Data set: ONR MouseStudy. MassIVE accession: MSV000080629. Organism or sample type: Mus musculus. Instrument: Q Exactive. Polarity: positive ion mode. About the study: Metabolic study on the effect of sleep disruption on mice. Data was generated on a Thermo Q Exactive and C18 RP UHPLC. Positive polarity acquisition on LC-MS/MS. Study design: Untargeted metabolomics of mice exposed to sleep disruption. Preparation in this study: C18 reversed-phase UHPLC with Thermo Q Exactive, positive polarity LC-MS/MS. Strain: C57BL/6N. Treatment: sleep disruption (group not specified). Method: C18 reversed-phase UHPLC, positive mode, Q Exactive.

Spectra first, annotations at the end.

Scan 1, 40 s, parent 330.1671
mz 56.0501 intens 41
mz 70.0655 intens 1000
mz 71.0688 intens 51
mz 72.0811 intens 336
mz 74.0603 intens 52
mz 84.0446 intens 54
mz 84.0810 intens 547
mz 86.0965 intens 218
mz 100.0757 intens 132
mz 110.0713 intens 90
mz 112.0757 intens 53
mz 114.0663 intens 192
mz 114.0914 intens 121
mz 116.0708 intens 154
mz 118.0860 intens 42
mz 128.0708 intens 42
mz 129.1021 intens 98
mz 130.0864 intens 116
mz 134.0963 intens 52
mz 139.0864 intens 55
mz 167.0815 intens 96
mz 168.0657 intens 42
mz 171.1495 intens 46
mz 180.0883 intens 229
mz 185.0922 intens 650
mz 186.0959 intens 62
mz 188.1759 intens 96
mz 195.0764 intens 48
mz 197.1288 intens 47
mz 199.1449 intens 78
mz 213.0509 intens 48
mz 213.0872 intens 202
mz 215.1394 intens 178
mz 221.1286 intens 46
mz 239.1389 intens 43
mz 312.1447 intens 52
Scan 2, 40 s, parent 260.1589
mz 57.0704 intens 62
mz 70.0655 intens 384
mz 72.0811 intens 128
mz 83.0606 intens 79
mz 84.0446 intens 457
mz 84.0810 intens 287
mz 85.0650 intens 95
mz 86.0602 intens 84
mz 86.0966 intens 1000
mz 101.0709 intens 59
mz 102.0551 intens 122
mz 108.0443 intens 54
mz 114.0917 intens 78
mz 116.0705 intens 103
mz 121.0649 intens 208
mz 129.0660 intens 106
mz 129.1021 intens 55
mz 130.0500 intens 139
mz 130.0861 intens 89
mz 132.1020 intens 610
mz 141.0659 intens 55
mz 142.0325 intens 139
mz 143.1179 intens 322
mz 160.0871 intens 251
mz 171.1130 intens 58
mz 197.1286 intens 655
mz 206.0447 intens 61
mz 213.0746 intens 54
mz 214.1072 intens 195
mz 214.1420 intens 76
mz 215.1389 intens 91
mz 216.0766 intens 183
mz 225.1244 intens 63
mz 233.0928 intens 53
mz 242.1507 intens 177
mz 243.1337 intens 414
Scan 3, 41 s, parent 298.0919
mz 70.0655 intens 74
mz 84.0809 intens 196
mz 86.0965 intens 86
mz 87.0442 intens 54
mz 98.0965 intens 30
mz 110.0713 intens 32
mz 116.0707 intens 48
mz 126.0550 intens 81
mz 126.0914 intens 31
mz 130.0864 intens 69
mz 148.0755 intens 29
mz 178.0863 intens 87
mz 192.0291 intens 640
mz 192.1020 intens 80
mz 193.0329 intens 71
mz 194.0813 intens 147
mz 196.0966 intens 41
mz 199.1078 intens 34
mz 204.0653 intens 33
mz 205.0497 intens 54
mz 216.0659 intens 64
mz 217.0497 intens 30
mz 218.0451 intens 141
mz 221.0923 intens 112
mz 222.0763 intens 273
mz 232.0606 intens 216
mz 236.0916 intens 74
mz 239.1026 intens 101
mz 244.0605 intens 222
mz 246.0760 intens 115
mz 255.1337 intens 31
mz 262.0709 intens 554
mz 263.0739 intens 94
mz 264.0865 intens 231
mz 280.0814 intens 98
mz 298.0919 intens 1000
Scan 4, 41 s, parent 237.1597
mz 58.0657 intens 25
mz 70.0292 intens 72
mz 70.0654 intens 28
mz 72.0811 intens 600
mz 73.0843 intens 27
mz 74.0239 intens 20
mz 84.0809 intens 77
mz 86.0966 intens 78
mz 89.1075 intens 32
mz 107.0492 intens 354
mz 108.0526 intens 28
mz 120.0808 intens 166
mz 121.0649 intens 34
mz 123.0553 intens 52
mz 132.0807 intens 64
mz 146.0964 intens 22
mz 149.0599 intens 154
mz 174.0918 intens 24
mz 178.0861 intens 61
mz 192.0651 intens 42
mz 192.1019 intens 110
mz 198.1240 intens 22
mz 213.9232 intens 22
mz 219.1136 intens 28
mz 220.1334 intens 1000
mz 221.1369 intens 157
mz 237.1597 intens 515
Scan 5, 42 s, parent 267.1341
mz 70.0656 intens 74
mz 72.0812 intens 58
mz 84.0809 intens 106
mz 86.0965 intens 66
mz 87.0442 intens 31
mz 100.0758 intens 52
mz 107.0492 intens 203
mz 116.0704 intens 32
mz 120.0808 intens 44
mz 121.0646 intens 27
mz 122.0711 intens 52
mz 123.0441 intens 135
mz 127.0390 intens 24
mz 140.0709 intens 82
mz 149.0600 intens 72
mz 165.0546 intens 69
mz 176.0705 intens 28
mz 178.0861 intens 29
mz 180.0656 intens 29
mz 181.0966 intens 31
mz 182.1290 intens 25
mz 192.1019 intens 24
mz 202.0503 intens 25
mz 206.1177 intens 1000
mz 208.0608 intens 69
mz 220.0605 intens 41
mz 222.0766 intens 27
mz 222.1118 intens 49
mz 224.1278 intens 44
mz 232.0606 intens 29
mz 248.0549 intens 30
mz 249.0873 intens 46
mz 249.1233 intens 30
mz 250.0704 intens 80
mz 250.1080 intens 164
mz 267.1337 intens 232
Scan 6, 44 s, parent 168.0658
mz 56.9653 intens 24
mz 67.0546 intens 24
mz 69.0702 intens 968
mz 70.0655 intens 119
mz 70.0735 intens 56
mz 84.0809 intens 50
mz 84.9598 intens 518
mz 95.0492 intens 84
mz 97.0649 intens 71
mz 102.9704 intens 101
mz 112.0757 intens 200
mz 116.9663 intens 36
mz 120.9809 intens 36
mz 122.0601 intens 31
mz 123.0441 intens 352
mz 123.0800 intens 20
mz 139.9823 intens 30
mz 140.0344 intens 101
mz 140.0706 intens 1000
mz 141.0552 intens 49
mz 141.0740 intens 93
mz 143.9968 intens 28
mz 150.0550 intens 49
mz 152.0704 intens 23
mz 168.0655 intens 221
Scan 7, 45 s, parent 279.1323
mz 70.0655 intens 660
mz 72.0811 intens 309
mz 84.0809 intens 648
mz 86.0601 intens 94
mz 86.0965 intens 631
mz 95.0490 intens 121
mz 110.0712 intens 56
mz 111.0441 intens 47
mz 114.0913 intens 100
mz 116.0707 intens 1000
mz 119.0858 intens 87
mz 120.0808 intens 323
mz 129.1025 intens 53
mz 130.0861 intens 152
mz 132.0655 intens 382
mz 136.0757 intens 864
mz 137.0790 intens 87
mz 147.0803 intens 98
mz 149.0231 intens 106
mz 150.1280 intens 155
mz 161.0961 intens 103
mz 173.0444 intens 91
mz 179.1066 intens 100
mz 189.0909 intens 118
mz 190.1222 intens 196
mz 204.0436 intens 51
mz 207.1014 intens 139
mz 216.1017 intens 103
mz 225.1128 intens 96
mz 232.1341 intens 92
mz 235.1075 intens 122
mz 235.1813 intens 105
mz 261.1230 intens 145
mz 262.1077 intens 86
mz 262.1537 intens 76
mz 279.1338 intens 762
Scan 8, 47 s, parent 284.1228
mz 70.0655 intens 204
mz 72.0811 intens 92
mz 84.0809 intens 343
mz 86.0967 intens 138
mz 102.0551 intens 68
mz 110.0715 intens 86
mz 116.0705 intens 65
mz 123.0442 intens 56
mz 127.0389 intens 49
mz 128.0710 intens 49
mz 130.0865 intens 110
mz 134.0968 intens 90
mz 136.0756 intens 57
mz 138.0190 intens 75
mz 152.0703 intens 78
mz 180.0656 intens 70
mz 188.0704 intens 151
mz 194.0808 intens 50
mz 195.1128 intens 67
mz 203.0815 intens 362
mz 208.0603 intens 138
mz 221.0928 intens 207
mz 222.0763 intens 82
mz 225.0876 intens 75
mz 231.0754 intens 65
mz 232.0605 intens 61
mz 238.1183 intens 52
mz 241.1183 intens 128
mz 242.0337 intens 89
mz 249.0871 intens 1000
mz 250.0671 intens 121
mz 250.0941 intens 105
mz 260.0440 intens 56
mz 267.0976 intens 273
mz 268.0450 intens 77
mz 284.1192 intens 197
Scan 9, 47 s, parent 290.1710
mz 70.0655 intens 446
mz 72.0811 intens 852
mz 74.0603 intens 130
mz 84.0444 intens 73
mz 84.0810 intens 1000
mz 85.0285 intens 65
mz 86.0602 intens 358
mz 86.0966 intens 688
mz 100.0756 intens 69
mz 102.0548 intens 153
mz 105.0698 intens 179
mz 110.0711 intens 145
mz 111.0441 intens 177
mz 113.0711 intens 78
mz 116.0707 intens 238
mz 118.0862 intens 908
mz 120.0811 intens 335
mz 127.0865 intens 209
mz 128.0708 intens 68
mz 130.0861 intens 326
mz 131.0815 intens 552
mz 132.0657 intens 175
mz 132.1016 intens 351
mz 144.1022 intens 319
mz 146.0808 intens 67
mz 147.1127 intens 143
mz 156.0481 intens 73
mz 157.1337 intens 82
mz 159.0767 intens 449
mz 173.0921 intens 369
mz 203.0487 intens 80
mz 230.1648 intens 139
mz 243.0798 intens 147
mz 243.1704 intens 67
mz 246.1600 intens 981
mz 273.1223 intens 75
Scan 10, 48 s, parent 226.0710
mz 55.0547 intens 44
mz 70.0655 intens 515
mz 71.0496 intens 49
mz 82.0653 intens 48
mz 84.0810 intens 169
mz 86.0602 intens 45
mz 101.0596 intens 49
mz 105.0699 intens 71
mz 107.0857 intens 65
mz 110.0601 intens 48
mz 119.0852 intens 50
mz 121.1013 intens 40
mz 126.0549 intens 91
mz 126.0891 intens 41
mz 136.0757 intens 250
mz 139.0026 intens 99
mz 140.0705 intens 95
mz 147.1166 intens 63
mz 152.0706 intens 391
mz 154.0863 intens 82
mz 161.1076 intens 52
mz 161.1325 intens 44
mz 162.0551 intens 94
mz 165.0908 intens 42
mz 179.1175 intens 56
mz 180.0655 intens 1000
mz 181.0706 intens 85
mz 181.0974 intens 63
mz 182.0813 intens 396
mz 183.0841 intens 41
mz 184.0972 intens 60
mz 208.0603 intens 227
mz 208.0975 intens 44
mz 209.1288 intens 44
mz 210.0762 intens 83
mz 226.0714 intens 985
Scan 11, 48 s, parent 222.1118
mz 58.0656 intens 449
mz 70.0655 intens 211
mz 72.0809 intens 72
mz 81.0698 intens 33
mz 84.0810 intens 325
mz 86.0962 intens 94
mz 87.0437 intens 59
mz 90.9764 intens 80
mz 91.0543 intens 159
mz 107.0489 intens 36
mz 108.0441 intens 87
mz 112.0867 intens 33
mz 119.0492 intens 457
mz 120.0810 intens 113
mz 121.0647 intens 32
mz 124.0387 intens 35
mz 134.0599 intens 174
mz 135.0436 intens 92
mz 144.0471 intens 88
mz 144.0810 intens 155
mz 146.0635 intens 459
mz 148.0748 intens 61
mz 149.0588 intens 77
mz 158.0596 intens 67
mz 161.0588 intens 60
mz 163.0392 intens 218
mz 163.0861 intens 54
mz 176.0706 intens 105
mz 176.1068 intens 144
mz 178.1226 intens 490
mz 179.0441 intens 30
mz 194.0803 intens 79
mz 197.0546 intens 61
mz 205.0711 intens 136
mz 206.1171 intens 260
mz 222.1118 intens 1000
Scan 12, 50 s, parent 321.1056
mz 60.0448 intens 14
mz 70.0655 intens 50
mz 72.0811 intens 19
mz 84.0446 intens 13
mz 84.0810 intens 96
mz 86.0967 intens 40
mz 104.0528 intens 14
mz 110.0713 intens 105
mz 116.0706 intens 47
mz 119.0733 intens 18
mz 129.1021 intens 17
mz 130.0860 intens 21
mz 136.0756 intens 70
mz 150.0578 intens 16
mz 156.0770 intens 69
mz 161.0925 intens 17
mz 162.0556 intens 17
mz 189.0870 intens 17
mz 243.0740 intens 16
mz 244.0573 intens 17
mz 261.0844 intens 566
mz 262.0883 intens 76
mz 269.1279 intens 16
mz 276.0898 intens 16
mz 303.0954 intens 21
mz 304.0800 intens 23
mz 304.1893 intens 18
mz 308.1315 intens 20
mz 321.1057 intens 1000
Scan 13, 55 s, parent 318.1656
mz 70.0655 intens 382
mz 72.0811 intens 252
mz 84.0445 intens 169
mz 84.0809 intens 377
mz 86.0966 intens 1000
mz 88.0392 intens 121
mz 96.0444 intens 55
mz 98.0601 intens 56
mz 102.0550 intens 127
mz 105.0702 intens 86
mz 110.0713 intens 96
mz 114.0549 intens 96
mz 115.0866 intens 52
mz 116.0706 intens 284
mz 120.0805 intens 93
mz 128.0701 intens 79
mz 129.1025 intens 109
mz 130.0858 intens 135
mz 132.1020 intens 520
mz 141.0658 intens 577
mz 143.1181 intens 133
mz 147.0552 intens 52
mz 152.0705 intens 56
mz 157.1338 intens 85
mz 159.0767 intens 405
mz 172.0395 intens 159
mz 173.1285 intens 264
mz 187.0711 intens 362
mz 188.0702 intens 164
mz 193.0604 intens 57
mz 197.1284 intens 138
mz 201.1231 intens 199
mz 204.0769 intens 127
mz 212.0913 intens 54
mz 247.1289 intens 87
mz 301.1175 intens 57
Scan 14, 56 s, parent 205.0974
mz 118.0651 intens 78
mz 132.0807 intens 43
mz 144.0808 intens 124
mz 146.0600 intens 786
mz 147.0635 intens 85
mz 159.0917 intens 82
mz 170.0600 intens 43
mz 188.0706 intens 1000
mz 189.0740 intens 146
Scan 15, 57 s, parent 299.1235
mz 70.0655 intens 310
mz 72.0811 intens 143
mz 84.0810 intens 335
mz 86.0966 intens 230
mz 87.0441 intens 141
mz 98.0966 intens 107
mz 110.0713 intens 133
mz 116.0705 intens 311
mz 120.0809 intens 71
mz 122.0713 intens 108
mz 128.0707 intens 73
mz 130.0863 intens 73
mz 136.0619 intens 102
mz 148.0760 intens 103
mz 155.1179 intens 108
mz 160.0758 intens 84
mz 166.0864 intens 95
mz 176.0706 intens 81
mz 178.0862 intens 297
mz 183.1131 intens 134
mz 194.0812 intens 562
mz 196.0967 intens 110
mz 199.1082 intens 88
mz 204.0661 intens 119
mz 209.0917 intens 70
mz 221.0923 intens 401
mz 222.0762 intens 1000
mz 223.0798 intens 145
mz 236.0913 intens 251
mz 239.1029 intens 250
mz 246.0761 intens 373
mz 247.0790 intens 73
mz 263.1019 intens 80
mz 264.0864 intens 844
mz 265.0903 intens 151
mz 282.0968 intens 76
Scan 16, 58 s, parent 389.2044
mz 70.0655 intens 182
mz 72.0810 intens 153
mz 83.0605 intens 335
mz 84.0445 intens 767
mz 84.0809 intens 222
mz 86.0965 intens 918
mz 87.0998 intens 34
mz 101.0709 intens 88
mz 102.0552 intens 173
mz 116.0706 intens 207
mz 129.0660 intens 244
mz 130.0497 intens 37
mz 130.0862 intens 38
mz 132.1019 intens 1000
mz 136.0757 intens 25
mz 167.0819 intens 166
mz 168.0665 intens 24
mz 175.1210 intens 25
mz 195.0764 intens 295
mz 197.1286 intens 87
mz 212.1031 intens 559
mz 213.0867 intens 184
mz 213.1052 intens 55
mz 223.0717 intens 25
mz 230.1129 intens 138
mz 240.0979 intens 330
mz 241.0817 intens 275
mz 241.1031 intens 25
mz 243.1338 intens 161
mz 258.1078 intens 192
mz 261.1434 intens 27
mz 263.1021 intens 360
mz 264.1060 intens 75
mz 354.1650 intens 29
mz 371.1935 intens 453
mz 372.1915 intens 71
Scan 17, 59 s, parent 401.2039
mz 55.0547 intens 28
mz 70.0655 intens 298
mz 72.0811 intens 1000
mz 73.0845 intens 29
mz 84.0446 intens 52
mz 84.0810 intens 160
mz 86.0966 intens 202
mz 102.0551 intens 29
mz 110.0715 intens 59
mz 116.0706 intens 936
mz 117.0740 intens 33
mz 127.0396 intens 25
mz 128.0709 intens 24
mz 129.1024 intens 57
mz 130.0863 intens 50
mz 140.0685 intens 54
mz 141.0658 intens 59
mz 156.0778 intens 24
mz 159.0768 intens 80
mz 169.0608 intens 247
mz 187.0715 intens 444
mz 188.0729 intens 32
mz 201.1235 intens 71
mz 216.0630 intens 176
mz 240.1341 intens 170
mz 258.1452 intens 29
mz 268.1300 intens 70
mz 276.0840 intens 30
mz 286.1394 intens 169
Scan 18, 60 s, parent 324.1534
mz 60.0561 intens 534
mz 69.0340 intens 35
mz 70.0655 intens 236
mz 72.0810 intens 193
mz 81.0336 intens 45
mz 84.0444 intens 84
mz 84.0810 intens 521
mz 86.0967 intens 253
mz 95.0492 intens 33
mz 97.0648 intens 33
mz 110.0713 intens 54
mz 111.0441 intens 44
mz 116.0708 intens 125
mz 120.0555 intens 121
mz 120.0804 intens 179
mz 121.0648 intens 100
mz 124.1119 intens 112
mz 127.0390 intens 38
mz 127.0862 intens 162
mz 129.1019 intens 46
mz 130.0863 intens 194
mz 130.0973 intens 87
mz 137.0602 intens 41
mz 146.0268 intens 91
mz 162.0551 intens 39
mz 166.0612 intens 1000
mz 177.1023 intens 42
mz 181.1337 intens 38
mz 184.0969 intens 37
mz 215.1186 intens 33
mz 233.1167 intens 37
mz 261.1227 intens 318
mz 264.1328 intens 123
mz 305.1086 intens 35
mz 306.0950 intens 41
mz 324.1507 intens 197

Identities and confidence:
1 (330.1671): C14H24N3O6+; most likely C14H23N3O6 as [M+H]+. No structure assigned. Confidence 0.97.
Fragment ions: 239.1389: C12H19N2O3+ loss of C2H5NO3; 221.1286: C12H17N2O2+; 215.1394: C10H19N2O3+; 213.0872: C9H13N2O4+; 213.0509: C8H9N2O5+; 199.1449: C10H19N2O2+; 197.1288: C10H17N2O2+; 195.0764: C9H11N2O3+; 185.0922: C8H13N2O3+; 171.1495: C9H19N2O+; 168.0657: C8H10NO3+; 167.0815: C8H11N2O2+; 139.0864: C7H11N2O+; 134.0963: C9H12N+; 130.0864: C6H12NO2+; 129.1021: C6H13N2O+; 128.0708: C6H10NO2+; 118.0860: C5H12NO2+; 116.0708: C5H10NO2+; 114.0914: C6H12NO+; 114.0663: C4H8N3O+; 112.0757: C6H10NO+; 110.0713: C5H8N3+; 100.0757: C5H10NO+; 86.0965: C5H12N+; 84.0810: C5H10N+; 84.0446: C4H6NO+; 74.0603: C3H8NO+; 72.0811: C4H10N+; 70.0655: C4H8N+; 56.0501: C3H6N+
2 (260.1589): C11H22N3O4+; most likely C11H21N3O4 as [M+H]+. No structure assigned. Class: Carboxylic acids and derivatives. Confidence 0.99.
Fragment ions: 243.1337: C11H19N2O4+ loss of NH3; 242.1507: C11H20N3O3+ loss of H2O; 225.1244: C11H17N2O3+ loss of H2O + NH3; 215.1389: C10H19N2O3+ loss of CH3NO; 214.1072: C10H16NO4+ loss of CH6N2; 197.1286: C10H17N2O2+ loss of CH5NO2; 171.1130: C8H15N2O2+ loss of C3H7NO2; 160.0871: C9H10N3+; 143.1179: C7H15N2O+; 141.0659: C6H9N2O2+; 132.1020: C6H14NO2+; 130.0861: C6H12NO2+; 130.0500: C5H8NO3+; 129.1021: C6H13N2O+; 129.0660: C5H9N2O2+; 121.0649: C8H9O+; 116.0705: C5H10NO2+; 114.0917: C6H12NO+; 108.0443: C6H6NO+; 102.0551: C4H8NO2+; 101.0709: C4H9N2O+; 86.0966: C5H12N+; 86.0602: C4H8NO+; 85.0650: C5H9O+; 84.0810: C5H10N+; 84.0446: C4H6NO+; 83.0606: C4H7N2+; 72.0811: C4H10N+; 70.0655: C4H8N+; 57.0704: C4H9+
Chance of each structure for C11H21N3O4 [M+H]+: Gln-Leu, CC(C)CC(NC(=O)C(N)CCC(N)=O)C(=O)O: 0.10; none of these: 0.90
3 (298.0919): Best ion formula, uncertain: C13H16NO7+.
Fragment ions: 298.0919: C13H16NO7+ precursor; 280.0814: C13H14NO6+ loss of H2O; 262.0709: C13H12NO5+ loss of 2 H2O; 244.0605: C13H10NO4+ loss of 3 H2O; 236.0916: C12H14NO4+ loss of CH2O3; 232.0606: C12H10NO4+ loss of CH6O3; 222.0763: C11H12NO4+ loss of C2H4O3; 218.0451: C11H8NO4+ loss of C2H8O3; 217.0497: C12H9O4+ loss of CH7NO3; 216.0659: C12H10NO3+ loss of CH6O4; 205.0497: C11H9O4+ loss of C2H7NO3; 204.0653: C11H10NO3+ loss of C2H6O4; 196.0966: C10H14NO3+; 194.0813: C10H12NO3+; 192.1020: C11H14NO2+; 192.0291: C9H6NO4+; 178.0863: C10H12NO2+; 148.0755: C9H10NO+; 130.0864: C6H12NO2+; 126.0914: C7H12NO+; 126.0550: C6H8NO2+; 116.0707: C5H10NO2+; 98.0965: C6H12N+; 87.0442: C4H7O2+; 86.0965: C5H12N+; 84.0809: C5H10N+; 70.0655: C4H8N+
4 (237.1597): The ion is C13H21N2O2+. Confidence 1.00.
Fragment ions: 237.1597: C13H21N2O2+ precursor; 220.1334: C13H18NO2+ loss of NH3; 192.1019: C11H14NO2+ loss of C2H7N; 178.0861: C10H12NO2+ loss of C3H9N; 149.0599: C9H9O2+ loss of C4H12N2; 132.0807: C9H10N+; 123.0553: C6H7N2O+; 120.0808: C8H10N+; 107.0492: C7H7O+; 86.0966: C5H12N+; 84.0809: C5H10N+; 72.0811: C4H10N+; 70.0292: C3H4NO+
5 (267.1341): C13H19N2O4+; most likely C13H18N2O4 as [M+H]+. No structure assigned.
Fragment ions: 267.1337: C13H19N2O4+ precursor; 250.1080: C13H16NO4+ loss of NH3; 224.1278: C12H18NO3+ loss of HNCO; 222.1118: C12H16NO3+ loss of CH3NO; 208.0608: C10H10NO4+ loss of C3H9N; 206.1177: C12H16NO2+ loss of CH3NO2; 165.0546: C9H9O3+; 149.0600: C9H9O2+; 140.0709: C7H10NO2+; 123.0441: C7H7O2+; 120.0808: C8H10N+; 107.0492: C7H7O+; 100.0758: C5H10NO+; 86.0965: C5H12N+; 84.0809: C5H10N+; 72.0812: C4H10N+; 70.0656: C4H8N+
Chance of each structure for C13H18N2O4 [M+H]+: 2-(4-aminobutanoylamino)-3-(4-hydroxyphenyl)propanoic acid, NCCCC(=O)NC(Cc1ccc(O)cc1)C(=O)O: 0.41; CC(CC(N)=O)NC(Cc1ccc(O)cc1)C(=O)O: 0.12; none of these: 0.47
6 (168.0658): The ion is C8H10NO3+. Confidence 0.99.
Fragment ions: 168.0655: C8H10NO3+ precursor; 150.0550: C8H8NO2+ loss of H2O; 141.0552: C7H9O3+ loss of HCN; 140.0706: C7H10NO2+ loss of CO; 140.0344: C6H6NO3+ loss of C2H4; 123.0441: C7H7O2+ loss of CH3NO; 112.0757: C6H10NO+ loss of C2O2; 97.0649: C6H9O+ loss of C2HNO2; 95.0492: C6H7O+ loss of C2H3NO2; 84.0809: C5H10N+ loss of C3O3; 70.0655: C4H8N+ loss of C4H2O3; 69.0702: C5H9+ loss of C3HNO3
7 (279.1323): C14H19N2O4+; most likely C14H18N2O4 as [M+H]+. No structure assigned. Class: Carboxylic acids and derivatives. Confidence 0.90.
Fragment ions: 279.1338: C14H19N2O4+ precursor; 262.1077: C14H16NO4+ loss of NH3; 261.1230: C14H17N2O3+ loss of H2O; 235.1075: C12H15N2O3+ loss of C2H4O; 225.1128: C12H17O4+ loss of C2H2N2; 216.1017: C13H14NO2+ loss of CH5NO2; 207.1014: C12H15O3+ loss of C2H4N2O; 190.1222: C12H16NO+ loss of C2H3NO3; 189.0909: C12H13O2+ loss of C2H6N2O2; 179.1066: C11H15O2+; 161.0961: C11H13O+; 150.1280: C10H16N+; 149.0231: C8H5O3+; 147.0803: C10H11O+; 136.0757: C8H10NO+; 132.0655: C5H10NO3+; 130.0861: C6H12NO2+; 129.1025: C6H13N2O+; 120.0808: C8H10N+; 119.0858: C9H11+; 116.0707: C5H10NO2+; 114.0913: C6H12NO+; 111.0441: C6H7O2+; 95.0490: C6H7O+; 86.0965: C5H12N+; 86.0601: C4H8NO+; 84.0809: C5H10N+; 72.0811: C4H10N+; 70.0655: C4H8N+
Chance of each structure for C14H18N2O4 [M+H]+: tyrosyl-proline, NC(Cc1ccc(O)cc1)C(=O)N1CCCC1C(=O)O: 0.10; none of these: 0.90
8 (284.1228): The ion is C12H18N3O5+.
Fragment ions: 267.0976: C12H15N2O5+ loss of NH3; 250.0941: C12H14N2O4+•; 249.0871: C12H13N2O4+ loss of H2O + NH3; 241.1183: C11H17N2O4+ loss of HNCO; 238.1183: C11H16N3O3+ loss of CH2O2; 231.0754: C12H11N2O3+ loss of 2 H2O + NH3; 225.0876: C10H13N2O4+ loss of C2H5NO; 222.0763: C11H12NO4+ loss of CH6N2O; 221.0928: C11H13N2O3+ loss of CH5NO2; 208.0603: C10H10NO4+ loss of C2H8N2O; 203.0815: C11H11N2O2+ loss of CH7NO3; 195.1128: C10H15N2O2+ loss of C2H3NO3; 194.0808: C10H12NO3+ loss of C2H6N2O2; 188.0704: C11H10NO2+ loss of CH8N2O3; 180.0656: C9H10NO3+; 152.0703: C8H10NO2+; 138.0190: C6H4NO3+; 136.0756: C8H10NO+; 134.0968: C9H12N+; 130.0865: C6H12NO2+; 128.0710: C6H10NO2+; 127.0389: C6H7O3+; 123.0442: C7H7O2+; 116.0705: C5H10NO2+; 110.0715: C5H8N3+; 102.0551: C4H8NO2+; 86.0967: C5H12N+; 84.0809: C5H10N+; 72.0811: C4H10N+; 70.0655: C4H8N+
9 (290.1710): C12H24N3O5+; most likely C12H23N3O5 as [M+H]+. No structure assigned.
Fragment ions: 173.0921: C7H13N2O3+; 159.0767: C6H11N2O3+; 157.1337: C8H17N2O+; 147.1127: C6H15N2O2+; 146.0808: C6H12NO3+; 144.1022: C7H14NO2+; 132.1016: C6H14NO2+; 132.0657: C5H10NO3+; 131.0815: C5H11N2O2+; 130.0861: C6H12NO2+; 128.0708: C6H10NO2+; 127.0865: C6H11N2O+; 120.0811: C8H10N+; 118.0862: C5H12NO2+; 116.0707: C5H10NO2+; 113.0711: C5H9N2O+; 111.0441: C6H7O2+; 110.0711: C5H8N3+; 105.0698: C8H9+; 102.0548: C4H8NO2+; 100.0756: C5H10NO+; 86.0966: C5H12N+; 86.0602: C4H8NO+; 85.0285: C4H5O2+; 84.0810: C5H10N+; 84.0444: C4H6NO+; 74.0603: C3H8NO+; 72.0811: C4H10N+; 70.0655: C4H8N+
10 (226.0710): C10H12NO5+; most likely C10H11NO5 as [M+H]+. No structure assigned.
Fragment ions: 226.0714: C10H12NO5+ precursor; 208.0603: C10H10NO4+ loss of H2O; 182.0813: C9H12NO3+ loss of CO2; 180.0655: C9H10NO3+ loss of CH2O2; 162.0551: C9H8NO2+ loss of CH2O2 + H2O; 154.0863: C8H12NO2+ loss of C2O3; 152.0706: C8H10NO2+ loss of C2H2O3; 140.0705: C7H10NO2+ loss of C3H2O3; 136.0757: C8H10NO+ loss of C2H2O4; 126.0549: C6H8NO2+; 119.0852: C9H11+; 110.0601: C6H8NO+; 107.0857: C8H11+; 105.0699: C8H9+; 101.0596: C5H9O2+; 86.0602: C4H8NO+; 82.0653: C5H8N+; 71.0496: C4H7O+; 70.0655: C4H8N+; 55.0547: C4H7+
11 (222.1118): The ion is C12H16NO3+. Confidence 0.99.
Fragment ions: 222.1118: C12H16NO3+ precursor; 194.0803: C10H12NO3+ loss of C2H4; 178.1226: C11H16NO+ loss of CO2; 176.1068: C11H14NO+ loss of CH2O2; 176.0706: C10H10NO2+ loss of C2H6O; 163.0392: C9H7O3+ loss of C3H9N; 161.0588: C10H9O2+ loss of C2H7NO; 158.0596: C10H8NO+ loss of C2H8O2; 149.0588: C9H9O2+ loss of C3H7NO; 148.0748: C9H10NO+ loss of C3H6O2; 144.0810: C10H10N+ loss of C2H6O3; 135.0436: C8H7O2+ loss of C4H9NO; 134.0599: C8H8NO+ loss of C4H8O2; 124.0387: C6H6NO2+ loss of C6H10O; 121.0647: C8H9O+; 120.0810: C8H10N+; 119.0492: C8H7O+; 108.0441: C6H6NO+; 107.0489: C7H7O+; 91.0543: C7H7+; 87.0437: C4H7O2+; 86.0962: C5H12N+; 84.0810: C5H10N+; 81.0698: C6H9+; 72.0809: C4H10N+; 70.0655: C4H8N+; 58.0656: C3H8N+
12 (321.1056): The ion is C13H18N2NaO6+. This ion alone may not settle the call.
Fragment ions: 321.1057: C13H18N2NaO6+ precursor; 304.0800: C13H15NNaO6+ loss of NH3; 261.0844: C11H14N2NaO4+ loss of C2H4O2; 136.0756: C8H10NO+; 116.0706: C5H10NO2+; 86.0967: C5H12N+; 84.0810: C5H10N+; 70.0655: C4H8N+
13 (318.1656): C13H24N3O6+; most likely C13H23N3O6 as [M+H]+. No structure assigned. Confidence 0.95.
Fragment ions: 247.1289: C10H19N2O5+ loss of C3H5NO; 212.0913: C10H14NO4+; 204.0769: C10H10N3O2+; 201.1231: C9H17N2O3+; 197.1284: C10H17N2O2+; 188.0702: C11H10NO2+; 187.0711: C7H11N2O4+; 173.1285: C8H17N2O2+; 172.0395: C10H6NO2+; 159.0767: C6H11N2O3+; 157.1338: C8H17N2O+; 152.0705: C8H10NO2+; 147.0552: C8H7N2O+; 143.1181: C7H15N2O+; 141.0658: C6H9N2O2+; 132.1020: C6H14NO2+; 130.0858: C6H12NO2+; 129.1025: C6H13N2O+; 128.0701: C6H10NO2+; 120.0805: C8H10N+; 116.0706: C5H10NO2+; 115.0866: C5H11N2O+; 114.0549: C5H8NO2+; 110.0713: C5H8N3+; 105.0702: C8H9+; 102.0550: C4H8NO2+; 98.0601: C5H8NO+; 96.0444: C5H6NO+; 88.0392: C3H6NO2+; 86.0966: C5H12N+; 84.0809: C5H10N+; 84.0445: C4H6NO+; 72.0811: C4H10N+; 70.0655: C4H8N+
14 (205.0974): Neutral formula C11H12N2O2 ([M+H]+); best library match Tryptophan, SMILES NC(Cc1c[nH]c2ccccc12)C(=O)O. The spectrum does not separate it from O=C(O)CNCc1c[nH]c2ccccc12. Compound class: Indoles and derivatives.
Fragment ions: 188.0706: C11H10NO2+ loss of NH3; 170.0600: C11H8NO+ loss of H2O + NH3; 159.0917: C10H11N2+ loss of CH2O2; 146.0600: C9H8NO+ loss of C2H5NO; 144.0808: C10H10N+ loss of CH3NO2; 132.0807: C9H10N+ loss of C2H3NO2; 118.0651: C8H8N+ loss of C3H5NO2
15 (299.1235): The ion is C13H19N2O6+.
Fragment ions: 282.0968: C13H16NO6+ loss of NH3; 264.0864: C13H14NO5+ loss of H2O + NH3; 263.1019: C13H15N2O4+ loss of 2 H2O; 246.0761: C13H12NO4+ loss of 2 H2O + NH3; 239.1029: C11H15N2O4+ loss of C2H4O2; 236.0913: C12H14NO4+ loss of CH5NO2; 222.0762: C11H12NO4+ loss of C2H7NO2; 221.0923: C11H13N2O3+ loss of C2H6O3; 209.0917: C10H13N2O3+ loss of C3H6O3; 204.0661: C11H10NO3+ loss of C2H9NO3; 199.1082: C9H15N2O3+; 196.0967: C10H14NO3+; 194.0812: C10H12NO3+; 183.1131: C9H15N2O2+; 178.0862: C10H12NO2+; 176.0706: C10H10NO2+; 166.0864: C9H12NO2+; 160.0758: C10H10NO+; 155.1179: C8H15N2O+; 148.0760: C9H10NO+; 130.0863: C6H12NO2+; 128.0707: C6H10NO2+; 120.0809: C8H10N+; 116.0705: C5H10NO2+; 98.0966: C6H12N+; 87.0441: C4H7O2+; 86.0966: C5H12N+; 84.0810: C5H10N+; 72.0811: C4H10N+; 70.0655: C4H8N+
16 (389.2044): C16H29N4O7+; most likely C16H28N4O7 as [M+H]+. No structure assigned. Class: Carboxylic acids and derivatives. Confidence 0.98.
Fragment ions: 371.1935: C16H27N4O6+ loss of H2O; 263.1021: C13H15N2O4+; 258.1078: C10H16N3O5+; 243.1338: C11H19N2O4+; 241.0817: C10H13N2O5+; 240.0979: C10H14N3O4+; 230.1129: C9H16N3O4+; 213.0867: C9H13N2O4+; 212.1031: C9H14N3O3+; 197.1286: C10H17N2O2+; 195.0764: C9H11N2O3+; 167.0819: C8H11N2O2+; 132.1019: C6H14NO2+; 129.0660: C5H9N2O2+; 116.0706: C5H10NO2+; 102.0552: C4H8NO2+; 101.0709: C4H9N2O+; 86.0965: C5H12N+; 84.0809: C5H10N+; 84.0445: C4H6NO+; 83.0605: C4H7N2+; 72.0810: C4H10N+; 70.0655: C4H8N+
Chance of each structure for C16H28N4O7 [M+H]+: Gln-Glu-Leu, CC(C)CC(NC(=O)C(CCC(=O)O)NC(=O)C(N)CCC(N)=O)C(=O)O: 0.34; Gln-Glu-Ile, CCC(C)C(NC(=O)C(CCC(=O)O)NC(=O)C(N)CCC(N)=O)C(=O)O: 0.09; Glu-Gln-Leu, CC(C)CC(NC(=O)C(CCC(N)=O)NC(=O)C(N)CCC(=O)O)C(=O)O: 0.08; none of these: 0.49
17 (401.2039): C17H29N4O7+; most likely C17H28N4O7 as [M+H]+. No structure assigned. Confidence 0.93.
Fragment ions: 286.1394: C12H20N3O5+; 268.1300: C12H18N3O4+; 240.1341: C11H18N3O3+; 216.0630: C9H12O6+•; 201.1235: C9H17N2O3+; 187.0715: C7H11N2O4+; 169.0608: C7H9N2O3+; 159.0768: C6H11N2O3+; 141.0658: C6H9N2O2+; 130.0863: C6H12NO2+; 129.1024: C6H13N2O+; 116.0706: C5H10NO2+; 110.0715: C5H8N3+; 86.0966: C5H12N+; 84.0810: C5H10N+; 84.0446: C4H6NO+; 72.0811: C4H10N+; 70.0655: C4H8N+
Chance of each structure for C17H28N4O7 [M+H]+: CC(C)C(NC(=O)CNC(=O)C(N)CCC(=O)O)C(=O)N1CCCC1C(=O)O (in silico): 0.16; none of these: 0.84
18 (324.1534): C15H22N3O5+; most likely C15H21N3O5 as [M+H]+. No structure assigned.
Fragment ions: 261.1227: C14H17N2O3+ loss of CH5NO2; 177.1023: C10H13N2O+; 166.0612: C7H8N3O2+; 137.0602: C8H9O2+; 130.0973: C5H12N3O+; 130.0863: C6H12NO2+; 129.1019: C6H13N2O+; 127.0862: C6H11N2O+; 124.1119: C8H14N+; 121.0648: C8H9O+; 120.0804: C8H10N+; 120.0555: C6H6N3+; 116.0708: C5H10NO2+; 111.0441: C6H7O2+; 110.0713: C5H8N3+; 86.0967: C5H12N+; 84.0810: C5H10N+; 84.0444: C4H6NO+; 81.0336: C5H5O+; 72.0810: C4H10N+; 70.0655: C4H8N+
Chance of each structure for C15H21N3O5 [M+H]+: Gly-Phe-Thr, CC(O)C(NC(=O)C(Cc1ccccc1)NC(=O)CN)C(=O)O: 0.10; none of these: 0.90
